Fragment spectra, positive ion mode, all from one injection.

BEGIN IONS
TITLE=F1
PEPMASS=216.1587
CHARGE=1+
198.1487 100 C11H20NO2+ loss of H2O
92.9007 48
69.0705 40 C5H9+ loss of C6H13NO3
151.9368 29
67.0548 20 C5H7+ loss of C6H15NO3
152.1434 20 C10H18N+ loss of CH2O2 + H2O
92.9042 19
93.0703 18 C7H9+ loss of C4H13NO3
153.1275 18 C10H17O+ loss of CH5NO2
135.1168 18 C10H15+ loss of CH7NO3
133.9267 15
55.0549 13 C4H7+ loss of C7H15NO3
83.0861 13 C6H11+ loss of C5H11NO3
151.9413 13
92.9500 12
192.9773 11
170.1540 11 C10H20NO+ loss of CH2O2
81.0704 11 C6H9+ loss of C5H13NO3
END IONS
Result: C11H22NO3+; most likely C11H21NO3 as [M+H]+. No structure assigned. It comes off at 540 s.
Candidates for C11H21NO3 [M+H]+, with the chance of each: 11-amino-11-oxoundecanoic acid, NC(=O)CCCCCCCCCC(=O)O (in silico) (0.12) | not listed (0.88)

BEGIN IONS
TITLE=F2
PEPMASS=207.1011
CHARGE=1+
91.0547 100 C7H7+ loss of C5H8O3
175.0389 63
119.0493 58 C8H7O+ loss of C4H8O2
147.0440 48 C9H7O2+ loss of C3H8O
105.0702 24 C8H9+ loss of C4H6O3
65.0392 18 C5H5+ loss of C7H10O3
161.0960 15 C11H13O+ loss of CH2O2
149.0233 13 C8H5O3+ loss of C4H10
89.0390 10 C7H5+ loss of C5H10O3
133.1012 10 C10H13+ loss of C2H2O3
118.0415 8
132.0207 8
135.0441 7 C8H7O2+ loss of C4H8O
79.0548 5 C6H7+ loss of C6H8O3
192.0415 5
163.1117 4 C11H15O+ loss of CO2
133.0649 4 C9H9O+ loss of C3H6O2
121.0285 4 C7H5O2+ loss of C5H10O
END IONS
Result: Composition C12H15O3+; not identified further. It comes off at 565 s.

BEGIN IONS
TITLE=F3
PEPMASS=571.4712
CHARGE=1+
55.0549 100 C4H7+
67.0549 86 C5H7+
69.0705 80 C5H9+
79.0548 79 C6H7+
93.0704 69 C7H9+
81.0705 60 C6H9+
83.0861 60 C6H11+
97.1016 51 C7H13+
91.0547 46 C7H7+
95.0860 44 C7H11+
121.1014 29 C9H13+
107.0858 24 C8H11+
57.0706 24 C4H9+
95.0496 23 C6H7O+
105.0703 22 C8H9+
109.1015 17 C8H13+
71.0861 17 C5H11+
135.1168 16 C10H15+
END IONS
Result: Composition C37H63O4+; not identified further. Likely class: Glycerolipids. It comes off at 587 s.

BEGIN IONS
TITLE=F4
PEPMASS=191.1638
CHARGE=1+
59.0498 100 C3H7O+ loss of C7H16O2
140.0298 31
105.9632 29
57.0705 19 C4H9+ loss of C6H14O3
168.0248 16
108.9044 11
118.0376 9
55.0548 8 C4H7+ loss of C6H16O3
56.9654 8
116.9663 8
167.9768 7
150.0142 7
80.9455 7
149.9526 6
138.0340 6
139.9819 5
167.9630 5
113.9638 4
END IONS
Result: C10H23O3+; most likely C10H22O3 as [M+H]+. No structure assigned. Likely class: Organooxygen compounds. It comes off at 661 s.

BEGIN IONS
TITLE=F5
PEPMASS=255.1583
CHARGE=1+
195.1379 100 C12H19O2+ loss of C2H4O2
109.1014 33 C8H13+ loss of C6H10O4
57.0705 31 C4H9+ loss of C10H14O4
149.1324 16 C11H17+ loss of C3H6O4
107.0858 15 C8H11+ loss of C6H12O4
67.0548 15 C5H7+ loss of C9H16O4
139.0753 13 C8H11O2+ loss of C6H12O2
151.1481 12 C11H19+ loss of C3H4O4
111.0807 11 C7H11O+ loss of C7H12O3
137.0959 11 C9H13O+ loss of C5H10O3
95.0860 11 C7H11+ loss of C7H12O4
167.1428 10 C11H19O+ loss of C3H4O3
81.0704 9 C6H9+ loss of C8H14O4
125.0961 9 C8H13O+ loss of C6H10O3
93.0704 8 C7H9+ loss of C7H14O4
135.0803 7 C9H11O+ loss of C5H12O3
91.0546 7 C7H7+ loss of C7H16O4
191.1429 5 C13H19O+ loss of CH2O2 + H2O
END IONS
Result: Composition C14H23O4+; not identified further. It comes off at 721 s.

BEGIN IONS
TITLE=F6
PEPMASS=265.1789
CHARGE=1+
67.0549 100 C5H7+ loss of C11H18O3
81.0704 82 C6H9+ loss of C10H16O3
79.0548 78 C6H7+ loss of C10H18O3
69.0705 77 C5H9+ loss of C11H16O3
247.1691 73 C16H23O2+ loss of H2O
265.1795 71 C16H25O3+ precursor
219.1743 64 C15H23O+ loss of CH2O2
105.0703 61 C8H9+ loss of C8H16O3
93.0703 60 C7H9+ loss of C9H16O3
91.0546 59 C7H7+ loss of C9H18O3
163.1117 54 C11H15O+ loss of C5H10O2
145.1012 51 C11H13+ loss of C5H12O3
131.0855 43 C10H11+ loss of C6H14O3
95.0859 41 C7H11+ loss of C9H14O3
133.1013 40 C10H13+ loss of C6H12O3
107.0858 38 C8H11+ loss of C8H14O3
95.0497 37 C6H7O+ loss of C10H18O2
149.0961 36 C10H13O+ loss of C6H12O2
END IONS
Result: Composition C16H25O3+; not identified further. It comes off at 744 s.

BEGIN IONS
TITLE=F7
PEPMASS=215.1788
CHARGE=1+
215.1792 100 C16H23+ precursor
131.0855 40 C10H11+ loss of C6H12
91.0546 25 C7H7+ loss of C9H16
145.1011 23 C11H13+ loss of C5H10
159.1167 23 C12H15+ loss of C4H8
173.1323 21 C13H17+ loss of C3H6
105.0701 18 C8H9+ loss of C8H14
119.0857 17 C9H11+ loss of C7H12
117.0700 16 C9H9+ loss of C7H14
67.0548 14 C5H7+ loss of C11H16
133.1012 12 C10H13+ loss of C6H10
79.0548 12 C6H7+ loss of C10H16
95.0860 11 C7H11+ loss of C9H12
93.0702 9 C7H9+ loss of C9H14
81.0704 9 C6H9+ loss of C10H14
74.0969 6
129.0698 6 C10H9+ loss of C6H14
147.1166 5 C11H15+ loss of C5H8
END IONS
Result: Composition C16H23+; not identified further. It comes off at 765 s.

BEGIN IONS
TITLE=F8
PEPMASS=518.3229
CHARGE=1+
184.0733 100
86.0969 47 C5H12N+
124.9999 37
98.9845 12
60.0814 8 C3H10N+
71.0735 7
104.1073 6 C5H14NO+
END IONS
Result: Composition C24H50NNaO7P+; not identified further. This ion alone may not settle the call. It comes off at 822 s.

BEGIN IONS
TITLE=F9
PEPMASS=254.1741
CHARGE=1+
181.1222 100 C11H17O2+ loss of C3H7NO
111.0443 83 C6H7O2+ loss of C8H17NO
125.0598 29 C7H9O2+ loss of C7H15NO
163.1116 27 C11H15O+ loss of C3H9NO2
55.0549 27 C4H7+ loss of C10H17NO3
135.1168 22 C10H15+ loss of C4H9NO3
107.0858 18 C8H11+ loss of C6H13NO3
135.0804 15 C9H11O+ loss of C5H13NO2
145.1011 13 C11H13+ loss of C3H11NO3
93.0703 12 C7H9+ loss of C7H15NO3
97.0652 11 C6H9O+ loss of C8H15NO2
57.0705 11 C4H9+ loss of C10H15NO3
91.0546 10 C7H7+ loss of C7H17NO3
83.0497 10 C5H7O+ loss of C9H17NO2
213.1484 8 C12H21O3+ loss of C2H3N
95.0860 8 C7H11+ loss of C7H13NO3
67.0548 7 C5H7+ loss of C9H17NO3
105.0701 7 C8H9+ loss of C6H15NO3
END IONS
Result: Composition C14H24NO3+; not identified further. This ion alone may not settle the call. It comes off at 842 s.

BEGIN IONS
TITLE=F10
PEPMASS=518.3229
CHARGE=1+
184.0733 100
104.1073 81 C5H14NO+
86.0969 64 C5H12N+
124.9999 40
60.0814 21 C3H10N+
71.0735 16
98.9846 14
67.0549 5 C5H7+
79.0547 3
56.0501 3
500.3134 3
91.0546 2
81.0704 2
93.0704 2
END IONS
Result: Composition C24H50NNaO7P+; not identified further. This ion alone may not settle the call. It comes off at 845 s.

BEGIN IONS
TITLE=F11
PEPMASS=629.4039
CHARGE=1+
79.0548 100 C6H7+
91.0547 92 C7H7+
81.0704 74 C6H9+
275.2005 71 C18H27O2+
67.0548 70 C5H7+
93.0703 66 C7H9+
105.0701 50 C8H9+
95.0859 47 C7H11+
69.0705 47 C5H9+
121.1013 47 C9H13+
119.0856 45 C9H11+
95.0495 30 C6H7O+
131.0855 30 C10H11+
107.0858 29 C8H11+
149.0960 26 C10H13O+
129.0699 25 C10H9+
123.0804 25 C8H11O+
263.1638 24 C16H23O3+
END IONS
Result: C37H57O8+; most likely C37H56O8 as [M+H]+. No structure assigned. It comes off at 906 s.

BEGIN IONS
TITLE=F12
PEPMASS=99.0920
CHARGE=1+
56.0501 100 C3H6N+ loss of C2H5N
82.0656 50 C5H8N+ loss of NH3
57.0454 44 C2H5N2+ loss of C3H6
58.0294 39
81.0452 34
99.0920 30 C5H11N2+ precursor
72.0450 30
58.0658 17 C3H8N+ loss of C2H3N
54.0344 7 C3H4N+ loss of C2H7N
71.0609 7 C3H7N2+ loss of C2H4
82.0293 5
67.0422 4
59.0372 3
60.0450 3
72.0814 2
67.0297 2
69.0453 2
68.0501 2
END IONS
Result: Composition C5H11N2+; not identified further. It comes off at 914 s.

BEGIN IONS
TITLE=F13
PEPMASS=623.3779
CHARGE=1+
81.0704 100 C6H9+
67.0548 65 C5H7+
79.0548 63 C6H7+
91.0546 56 C7H7+
275.2000 48 C18H27O2+
93.0703 37 C7H9+
105.0702 33 C8H9+
109.0650 29 C7H9O+
119.0857 29 C9H11+
95.0859 25 C7H11+
55.0549 24 C4H7+
107.0858 22 C8H11+
117.0701 19 C9H9+
133.1011 18 C10H13+
109.1014 17 C8H13+
95.0495 17 C6H7O+
131.0854 15 C10H11+
81.0340 14 C5H5O+
END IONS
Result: Ion formula probably C34H55O10+. It comes off at 926 s.

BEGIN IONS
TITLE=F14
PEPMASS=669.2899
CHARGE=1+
669.2917 100 C37H41N4O8+ precursor
609.2705 67 C35H37N4O6+ loss of C2H4O2
577.2444 35 C34H33N4O5+ loss of C3H8O3
637.2663 27 C36H37N4O7+ loss of CH4O
419.1858 24
405.1707 21
393.2069 19
421.2017 16
221.1074 16 C15H13N2+
549.2496 14
209.1073 14 C14H13N2+
641.2954 14
391.1916 14
449.1952 13
223.1228 13 C15H15N2+
218.2452 13
623.2486 13
363.1601 12
END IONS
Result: C37H41N4O8+; most likely C37H40N4O8 as [M+H]+. No structure assigned. It comes off at 940 s.

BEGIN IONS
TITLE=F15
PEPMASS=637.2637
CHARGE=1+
637.2649 100 C36H37N4O7+ precursor
577.2439 91 C34H33N4O5+ loss of C2H4O2
445.2015 10
403.1915 10
417.1700 10 C26H25O5+
389.1757 9
401.1755 9
593.2758 9 C35H37N4O5+ loss of CO2
431.1866 8
605.2373 8
419.2223 7
387.1594 7 C25H23O4+
402.1833 7 C24H24N3O3+
373.1443 7
415.1549 6
533.2551 6
491.2071 6
503.2071 6
END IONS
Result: C36H37N4O7+; most likely C36H36N4O7 as [M+H]+. No structure assigned. Likely class: Tetrapyrroles and derivatives. It comes off at 987 s.

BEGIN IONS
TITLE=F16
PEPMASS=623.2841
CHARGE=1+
623.2856 100 C36H39N4O6+ precursor
563.2646 55 C34H35N4O4+ loss of C2H4O2
445.2018 16
593.2751 15 C35H37N4O5+ loss of CH2O
431.1864 11
403.1909 11
419.2221 11 C27H31O4+
533.2545 10 C33H33N4O3+ loss of C3H6O3
417.2066 10
417.1711 8
389.1755 8
443.1857 8
401.1749 8 C26H25O4+
387.1596 7
431.2215 7
415.1910 6
433.2015 6
209.1071 6 C14H13N2+
END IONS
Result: C36H39N4O6+; most likely C36H38N4O6 as [M+H]+. No structure assigned. It comes off at 995 s.
Candidates for C36H38N4O6 [M+H]+, with the chance of each: COC(=O)CCC1=C(C)c2cc3[nH]c(cc4nc(cc5[nH]c(cc1n2)c(CCC(=O)OC)c5C)C(C1CO1)=C4C)c(C1CO1)c3C (0.20) | not listed (0.80)

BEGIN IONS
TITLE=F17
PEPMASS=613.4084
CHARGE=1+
67.0548 100 C5H7+
81.0704 86 C6H9+
79.0548 76 C6H7+
91.0547 75 C7H7+
93.0703 65 C7H9+
105.0702 61 C8H9+
275.2003 55 C18H27O2+
95.0859 53 C7H11+
119.0857 38 C9H11+
131.0856 37 C10H11+
55.0549 33 C4H7+
107.0858 32 C8H11+
145.1010 31 C11H13+
95.0496 25 C6H7O+
69.0704 25 C5H9+
133.1012 24 C10H13+
117.0701 23 C9H9+
121.1013 22 C9H13+
END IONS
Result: C37H57O7+ fits the precursor and fragments; [M+H]+ of C37H56O7. Structure not assigned. It comes off at 1015 s.

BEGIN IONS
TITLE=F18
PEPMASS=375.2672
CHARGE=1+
105.0702 100 C8H9+
91.0546 76 C7H7+
119.0857 65 C9H11+
93.0703 57 C7H9+
95.0495 53 C6H7O+
145.1010 47 C11H13+
121.1013 44 C9H13+
81.0704 43 C6H9+
157.1011 42 C12H13+
79.0547 39 C6H7+
131.0855 37 C10H11+
143.0854 33 C11H11+
133.1011 31 C10H13+
67.0548 31 C5H7+
142.0776 30 C11H10+•
107.0858 30 C8H11+
129.0699 25 C10H9+
159.1167 24 C12H15+
END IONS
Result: Ion formula probably C27H35O+. It comes off at 1016 s.

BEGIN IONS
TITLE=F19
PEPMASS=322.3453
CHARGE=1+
69.0705 100 C5H9+
55.0549 79 C4H7+
57.0705 58 C4H9+
83.0860 52 C6H11+
97.1016 40 C7H13+
71.0861 34 C5H11+
111.1171 23 C8H15+
85.1016 15 C6H13+
125.1328 5 C9H17+ loss of C13H27N
67.0549 5 C5H7+
81.0703 3
222.0941 3
205.1202 3
307.0088 3
116.8575 3
231.8239 3
180.8902 3
234.1577 3
END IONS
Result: Composition C22H44N+; not identified further. It comes off at 1026 s.

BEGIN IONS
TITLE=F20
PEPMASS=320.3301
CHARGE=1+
69.0705 100 C5H9+
55.0549 67 C4H7+
83.0860 67 C6H11+
57.0706 45 C4H9+
97.1015 43 C7H13+
111.1171 32 C8H15+
71.0861 32 C5H11+
320.3306 18 C22H42N+ precursor
85.1018 17 C6H13+
125.1326 13 C9H17+ loss of C13H25N
81.0703 8 C6H9+
67.0548 6 C5H7+
55.9786 5
147.0292 5
51.9904 5
235.9152 5
165.7921 5
END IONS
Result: Composition C22H42N+; not identified further. It comes off at 1027 s.

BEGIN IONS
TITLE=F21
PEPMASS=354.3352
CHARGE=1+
354.3362 100 C22H44NO2+ precursor
69.0705 33 C5H9+
336.3257 30 C22H42NO+ loss of H2O
57.0705 25 C4H9+
81.0704 24 C6H9+
95.0859 23 C7H11+
55.0549 21 C4H7+
67.0548 17 C5H7+
83.0860 16 C6H11+
58.0658 13
84.0813 12 C5H10N+
71.0861 11 C5H11+
60.0450 11 C2H6NO+
109.1014 10 C8H13+
70.0657 10 C4H8N+
326.3411 10
97.1015 10 C7H13+
294.3153 9
END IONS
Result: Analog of SPB 17:1;O2; mass difference +68.0626, +C5H8. 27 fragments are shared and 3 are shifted. That gives C22H43NO2 ([M+H]+). Treat the relationship as a lead only. It comes off at 1028 s.

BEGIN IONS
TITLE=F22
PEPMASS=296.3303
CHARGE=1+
69.0705 100 C5H9+
55.0549 62 C4H7+
57.0705 59 C4H9+
83.0860 46 C6H11+
97.1016 44 C7H13+ loss of C13H29N
71.0861 42 C5H11+
111.1170 33 C8H15+ loss of C12H27N
85.1017 17 C6H13+
125.1326 13 C9H17+ loss of C11H25N
218.8430 10
81.0704 8 C6H9+
67.0548 7 C5H7+
194.8220 6
243.8488 6
164.8381 5
77.9949 5
129.8410 5
80.9045 4
END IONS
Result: Composition C20H42N+; not identified further. It comes off at 1028 s.

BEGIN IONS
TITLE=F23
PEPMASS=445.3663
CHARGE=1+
69.0704 100 C5H9+
81.0704 70 C6H9+
57.0705 68 C4H9+
137.0596 64 C8H9O2+
139.0753 58 C8H11O2+
55.0549 50 C4H7+
109.0651 49 C7H9O+
83.0860 47 C6H11+
95.0859 42 C7H11+
71.0860 36 C5H11+
151.0753 33 C9H11O2+
93.0704 32 C7H9+
165.0909 31 C10H13O2+
91.0547 30 C7H7+
67.0548 28 C5H7+
97.1016 26 C7H13+
107.0858 24 C8H11+
417.3717 23
END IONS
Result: Composition C29H49O3+; not identified further. It comes off at 1034 s.
Candidates for C29H48O3 [M+H]+, with the chance of each: CC(=CC(=O)c1c(C)c(O)c(C)c(C)c1O)CCCC(C)CCCC(C)CCCC(C)C (0.06) | CC(=CCC1=C(C)C(=O)C2(C)OC2(C)C1=O)CCCC(C)CCCC(C)CCCC(C)C (0.03) | Cc1c(C)c2c(c(C=O)c1O)CCC(C)(CCCC(C)CCCC(C)CCCC(C)C)O2 (0.03) | Cc1cc2c(c(C)c1O)C(=O)CC(C)(CCCC(C)CCCC(C)CCCCC(C)C)O2 (in silico) (0.03) | not listed (0.85)

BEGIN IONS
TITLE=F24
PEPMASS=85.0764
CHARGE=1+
85.0765 100 C4H9N2+ precursor
68.0501 24 C4H6N+ loss of NH3
58.0658 10 C3H8N+ loss of HCN
57.0454 4 C2H5N2+ loss of C2H4
56.0501 3 C3H6N+ loss of CH3N
55.9527 2
59.0404 2
57.9347 2
END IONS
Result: Composition C4H9N2+; not identified further. It comes off at 1044 s.
Candidates for C4H8N2 [M+H]+, with the chance of each: 4-aminobutanenitrile, N#CCCCN (0.11) | 2-methylpropane-1,3-diimine, CC(C=N)C=N (0.04) | not listed (0.85)

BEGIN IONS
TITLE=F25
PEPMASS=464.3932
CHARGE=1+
89.0602 100
133.0860 61
239.1486 25 C10H23O6+
177.1121 10
216.7935 7
216.8020 7
151.0966 5 C6H15O4+
101.1322 4 C7H17+
198.0852 4
307.1340 4
57.9769 4
END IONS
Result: Composition C25H54NO6+; not identified further. It comes off at 1075 s.
Candidates, with the chance of each: OCCOCCOCCOCCOCCOC1CCCCCCCCCCCCCC1 as [M+NH4]+ (in silico) (0.06) | CCCCCCCCCCCCCOCCOCCOCCOCCOCCOCCN as [M+H]+ (0.04) | CCCCCCCCCCCCCC1COCCOCCOCCOCCOCCO1 as [M+NH4]+ (in silico) (0.03) | not listed (0.87)

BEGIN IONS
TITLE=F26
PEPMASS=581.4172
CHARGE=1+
79.0548 100 C6H7+
91.0547 90 C7H7+
67.0549 72 C5H7+
105.0702 69 C8H9+
93.0703 66 C7H9+
81.0704 62 C6H9+
133.1012 37 C10H13+
119.0857 37 C9H11+
95.0860 33 C7H11+
95.0496 33 C6H7O+
69.0705 33 C5H9+
275.2003 29 C18H27O2+
55.0549 28 C4H7+
121.1013 25 C9H13+
107.0494 23 C7H7O+
131.0856 22 C10H11+
117.0701 19 C9H9+
145.1010 19 C11H13+
END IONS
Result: Ion C37H57O5+; neutral C37H56O5, RDBE 10; structure open. It comes off at 1087 s.

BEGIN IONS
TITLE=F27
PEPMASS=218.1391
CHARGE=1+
218.1399 100 C11H16N5+ precursor
122.0714 45 C6H8N3+ loss of C5H8N2
176.0929 45 C8H10N5+ loss of C3H6
81.0452 37 C4H5N2+ loss of C7H11N3
177.1134 32
95.0607 30 C5H7N2+ loss of C6H9N3
134.0712 30 C7H8N3+ loss of C4H8N2
180.0766 30
149.0821 27 C7H9N4+ loss of C4H7N
136.0869 26 C7H10N3+ loss of C4H6N2
97.0765 23 C5H9N2+ loss of C6H7N3
68.0500 23 C4H6N+ loss of C7H10N4
135.0665 22 C6H7N4+ loss of C5H9N
109.0763 21 C6H9N2+ loss of C5H7N3
56.0501 21 C3H6N+ loss of C8H10N4
163.0977 20 C8H11N4+ loss of C3H5N
108.0558 19 C5H6N3+ loss of C6H10N2
110.0715 18 C5H8N3+ loss of C6H8N2
END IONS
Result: Composition C11H16N5+; not identified further. This ion alone may not settle the call. It comes off at 1262 s.

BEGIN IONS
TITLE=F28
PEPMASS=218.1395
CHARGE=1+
218.1398 100 C11H16N5+ precursor
122.0714 47 C6H8N3+ loss of C5H8N2
176.0928 37 C8H10N5+ loss of C3H6
136.0868 36 C7H10N3+ loss of C4H6N2
81.0452 34 C4H5N2+ loss of C7H11N3
95.0607 33 C5H7N2+ loss of C6H9N3
134.0712 33 C7H8N3+ loss of C4H8N2
177.1134 32
110.0715 30 C5H8N3+ loss of C6H8N2
109.0762 28 C6H9N2+ loss of C5H7N3
97.0763 25 C5H9N2+ loss of C6H7N3
180.0765 24
201.1132 24 C11H13N4+ loss of NH3
163.0975 23 C8H11N4+ loss of C3H5N
149.0820 23 C7H9N4+ loss of C4H7N
107.0606 22 C6H7N2+ loss of C5H9N3
56.0501 22 C3H6N+ loss of C8H10N4
160.0868 22 C9H10N3+ loss of C2H6N2
END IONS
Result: Composition C11H16N5+; not identified further. This ion alone may not settle the call. It comes off at 1324 s.

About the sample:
Source: Arabidopsis thaliana
MS platform: Q Exactive
Study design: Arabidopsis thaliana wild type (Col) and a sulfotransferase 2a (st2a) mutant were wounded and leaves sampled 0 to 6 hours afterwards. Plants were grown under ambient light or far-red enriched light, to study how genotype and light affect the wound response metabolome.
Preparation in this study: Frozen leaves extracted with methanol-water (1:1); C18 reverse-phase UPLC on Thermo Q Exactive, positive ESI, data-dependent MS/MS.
Setting: ambient light
Treatment: wounding
Method: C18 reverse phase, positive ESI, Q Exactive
Extract: methanol-water (1:1)
Material: leaves
Genotype: sulfotransferase 2a mutant
Time: 6 h after wounding
Title: Athaliana WT mutant 0-6h positive mode
